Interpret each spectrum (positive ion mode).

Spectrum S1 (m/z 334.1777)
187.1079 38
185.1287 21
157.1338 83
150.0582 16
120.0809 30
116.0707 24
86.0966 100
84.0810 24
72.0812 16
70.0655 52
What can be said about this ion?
C14H28N3O4S+; most likely C14H27N3O4S as [M+H]+. No structure assigned. Estimated probability 0.97. Elutes at 1.8 min.
Annotated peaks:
  187.1079: C8H15N2O3+
  185.1287: C9H17N2O2+
  157.1338: C8H17N2O+
  150.0582: C5H12NO2S+
  116.0707: C5H10NO2+
  86.0966: C5H12N+
  84.0810: C5H10N+
  72.0812: C4H10N+
  70.0655: C4H8N+
Structure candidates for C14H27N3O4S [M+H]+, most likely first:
  Ala-Ile-Met, CCC(C)C(NC(=O)C(C)N)C(=O)NC(CCSC)C(=O)O: 0.30
  Ala-Leu-Met, CSCCC(NC(=O)C(CC(C)C)NC(=O)C(C)N)C(=O)O: 0.08
  something else: 0.62

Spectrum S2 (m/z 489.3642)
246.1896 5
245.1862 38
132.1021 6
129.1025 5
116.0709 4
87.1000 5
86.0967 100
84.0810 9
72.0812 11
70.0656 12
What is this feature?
Composition C24H49N4O6+; not identified further. Likely class: Carboxylic acids and derivatives. Estimated probability 0.98. Elutes at 1.6 min.
Annotated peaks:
  245.1862: C12H25N2O3+
  132.1021: C6H14NO2+
  86.0967: C5H12N+
  84.0810: C5H10N+
  72.0812: C4H10N+
  70.0656: C4H8N+
Structure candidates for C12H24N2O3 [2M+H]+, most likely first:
  H-Leu-Ile-OH, CCC(C)C(NC(=O)C(N)CC(C)C)C(=O)O: 0.27
  Leucylleucine, CC(C)CC(N)C(=O)NC(CC(C)C)C(=O)O: 0.13
  Isoleucylisoleucine, CCC(C)C(N)C(=O)NC(C(=O)O)C(C)CC: 0.11
  H-Ile-Leu-OH, CCC(C)C(N)C(=O)NC(CC(C)C)C(=O)O: 0.09
  something else: 0.40

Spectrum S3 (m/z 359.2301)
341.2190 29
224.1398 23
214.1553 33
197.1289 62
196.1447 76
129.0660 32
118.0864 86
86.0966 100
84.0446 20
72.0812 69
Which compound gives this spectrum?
C16H31N4O5+; most likely C16H30N4O5 as [M+H]+. No structure assigned. Estimated probability 1.00. Elutes at 1.6 min.
Annotated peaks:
  341.2190: C16H29N4O4+
  224.1398: C11H18N3O2+
  214.1553: C10H20N3O2+
  197.1289: C10H17N2O2+
  196.1447: C10H18N3O+
  129.0660: C5H9N2O2+
  118.0864: C5H12NO2+
  86.0966: C5H12N+
  84.0446: C4H6NO+
  72.0812: C4H10N+
Structure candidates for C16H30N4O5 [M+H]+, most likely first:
  Gln-Leu-Val, CC(C)CC(NC(=O)C(N)CCC(N)=O)C(=O)NC(C(=O)O)C(C)C: 0.12
  Gln-Ile-Val, CCC(C)C(NC(=O)C(N)CCC(N)=O)C(=O)NC(C(=O)O)C(C)C: 0.08
  something else: 0.80

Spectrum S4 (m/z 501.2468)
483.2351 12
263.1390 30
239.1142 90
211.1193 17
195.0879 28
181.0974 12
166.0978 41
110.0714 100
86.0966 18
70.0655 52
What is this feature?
C24H33N6O6+; most likely C24H32N6O6 as [M+H]+. No structure assigned. Likely class: Polypeptides. Estimated probability 1.00. Elutes at 1.7 min.
Annotated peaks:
  483.2351: C24H31N6O5+
  263.1390: C14H19N2O3+
  239.1142: C10H15N4O3+
  211.1193: C9H15N4O2+
  195.0879: C8H11N4O2+
  181.0974: C9H13N2O2+
  166.0978: C8H12N3O+
  110.0714: C5H8N3+
  86.0966: C5H12N+
  70.0655: C4H8N+
Structure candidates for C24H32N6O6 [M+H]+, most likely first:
  CC(O)C(NC(=O)C(N)Cc1cnc[nH]1)C(=O)N1CCCC1C(=O)NC(Cc1ccccc1)C(=O)O (in silico): 0.21
  something else: 0.79

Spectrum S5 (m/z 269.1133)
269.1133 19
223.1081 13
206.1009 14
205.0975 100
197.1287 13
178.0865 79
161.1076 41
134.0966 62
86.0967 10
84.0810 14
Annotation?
C12H17N2O5+; most likely C12H16N2O5 as [M+H]+. No structure assigned. Likely class: Carboxylic acids and derivatives. Estimated probability 0.99. Elutes at 1.7 min.
Annotated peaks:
  269.1133: C12H17N2O5+ precursor
  223.1081: C11H15N2O3+
  205.0975: C11H13N2O2+
  197.1287: C10H17N2O2+
  178.0865: C10H12NO2+
  161.1076: C10H13N2+
  134.0966: C9H12N+
  86.0967: C5H12N+
  84.0810: C5H10N+
Structure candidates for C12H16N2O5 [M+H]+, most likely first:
  NC(CCCCn1c(C=O)ccc1C(=O)O)C(=O)O (in silico): 0.18
  something else: 0.82

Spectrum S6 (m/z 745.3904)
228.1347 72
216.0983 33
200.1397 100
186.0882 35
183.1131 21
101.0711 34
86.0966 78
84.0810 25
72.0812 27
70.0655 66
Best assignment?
Formula only (level 4): ion C27H61N4O19+; adduct uncertain. Elutes at 1.8 min.
Annotated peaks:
  228.1347: C10H18N3O3+
  216.0983: C8H14N3O4+
  200.1397: C9H18N3O2+
  186.0882: C7H12N3O3+
  183.1131: C9H15N2O2+
  101.0711: C4H9N2O+
  86.0966: C5H12N+
  84.0810: C5H10N+
  72.0812: C4H10N+
  70.0655: C4H8N+

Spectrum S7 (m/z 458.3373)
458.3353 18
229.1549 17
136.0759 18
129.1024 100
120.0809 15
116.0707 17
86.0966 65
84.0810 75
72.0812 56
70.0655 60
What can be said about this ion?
C22H44N5O5+; most likely C22H43N5O5 as [M+H]+. No structure assigned. Estimated probability 0.98. Elutes at 1.8 min.
Annotated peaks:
  458.3353: C22H44N5O5+ precursor
  229.1549: C11H21N2O3+
  136.0759: C8H10NO+
  116.0707: C5H10NO2+
  86.0966: C5H12N+
  84.0810: C5H10N+
  72.0812: C4H10N+
  70.0655: C4H8N+
Structure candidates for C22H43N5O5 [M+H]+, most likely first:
  CC(C)CC(NC(=O)C(NC(=O)C(NC(=O)C(N)CCCCN)C(C)C)C(C)C)C(=O)O (in silico): 0.06
  CCC(C)C(NC(=O)C(NC(=O)C(NC(=O)C(N)CCCCN)C(C)C)C(C)C)C(=O)O (in silico): 0.05
  something else: 0.89

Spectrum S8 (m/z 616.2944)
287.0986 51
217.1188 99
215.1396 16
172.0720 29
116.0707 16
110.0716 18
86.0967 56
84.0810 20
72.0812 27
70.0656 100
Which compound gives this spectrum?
C25H42N7O11+; most likely C25H41N7O11 as [M+H]+. No structure assigned. Likely class: Peptidomimetics. Estimated probability 0.95. Elutes at 1.8 min.
Annotated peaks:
  215.1396: C10H19N2O3+
  172.0720: C6H10N3O3+
  116.0707: C5H10NO2+
  110.0716: C5H8N3+
  86.0967: C5H12N+
  84.0810: C5H10N+
  72.0812: C4H10N+
  70.0656: C4H8N+

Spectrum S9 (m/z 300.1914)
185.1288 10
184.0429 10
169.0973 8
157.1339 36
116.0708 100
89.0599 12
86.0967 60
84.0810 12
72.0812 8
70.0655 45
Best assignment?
C14H26N3O4+; most likely C14H25N3O4 as [M+H]+. No structure assigned. Likely class: Carboxylic acids and derivatives. Estimated probability 0.98. Elutes at 1.6 min.
Annotated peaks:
  185.1288: C9H17N2O2+
  169.0973: C8H13N2O2+
  157.1339: C8H17N2O+
  116.0708: C5H10NO2+
  86.0967: C5H12N+
  84.0810: C5H10N+
  72.0812: C4H10N+
  70.0655: C4H8N+
Structure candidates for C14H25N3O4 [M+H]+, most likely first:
  Ala-Ile-Pro, CCC(C)C(NC(=O)C(C)N)C(=O)N1CCCC1C(=O)O: 0.50
  Ala-Leu-Pro, CC(C)CC(NC(=O)C(C)N)C(=O)N1CCCC1C(=O)O: 0.04
  Leu-Ala-Pro, CC(C)CC(N)C(=O)NC(C)C(=O)N1CCCC1C(=O)O: 0.03
  something else: 0.43

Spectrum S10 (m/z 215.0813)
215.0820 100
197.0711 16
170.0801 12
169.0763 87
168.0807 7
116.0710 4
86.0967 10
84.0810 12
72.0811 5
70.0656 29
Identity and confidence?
C12H11N2O2+; most likely C12H10N2O2 as [M+H]+. No structure assigned. Estimated probability 0.84. Elutes at 1.7 min.
Annotated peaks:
  215.0820: C12H11N2O2+ precursor
  197.0711: C12H9N2O+
  169.0763: C11H9N2+
Structure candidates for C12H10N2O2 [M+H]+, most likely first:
  4,9-dihydro-3H-pyrido[3,4-b]indole-3-carboxylic acid, O=C(O)C1Cc2c([nH]c3ccccc23)C=N1: 0.48
  something else: 0.52

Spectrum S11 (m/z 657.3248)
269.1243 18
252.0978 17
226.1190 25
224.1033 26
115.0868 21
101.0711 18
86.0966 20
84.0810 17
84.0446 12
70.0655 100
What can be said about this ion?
C27H45N8O11+; most likely C27H44N8O11 as [M+H]+. No structure assigned. Likely class: Polypeptides. Estimated probability 0.93. Elutes at 1.7 min.
Annotated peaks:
  252.0978: C11H14N3O4+
  226.1190: C10H16N3O3+
  224.1033: C10H14N3O3+
  115.0868: C5H11N2O+
  101.0711: C4H9N2O+
  86.0966: C5H12N+
  84.0810: C5H10N+
  84.0446: C4H6NO+
  70.0655: C4H8N+

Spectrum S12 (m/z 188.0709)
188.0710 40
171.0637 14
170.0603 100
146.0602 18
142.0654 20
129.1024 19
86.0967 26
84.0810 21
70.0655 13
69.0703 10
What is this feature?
Composition C11H10NO2+; not identified further. Estimated probability 1.00. Elutes at 1.6 min.
Annotated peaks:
  188.0710: C11H10NO2+ precursor
  170.0603: C11H8NO+
  146.0602: C9H8NO+
  142.0654: C10H8N+

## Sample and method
Species: Mus musculus
MS platform: QExactive
Strain: DBA/2J
Material: feces
Time: 1 week
Data set: Mouse Paroxetine administration
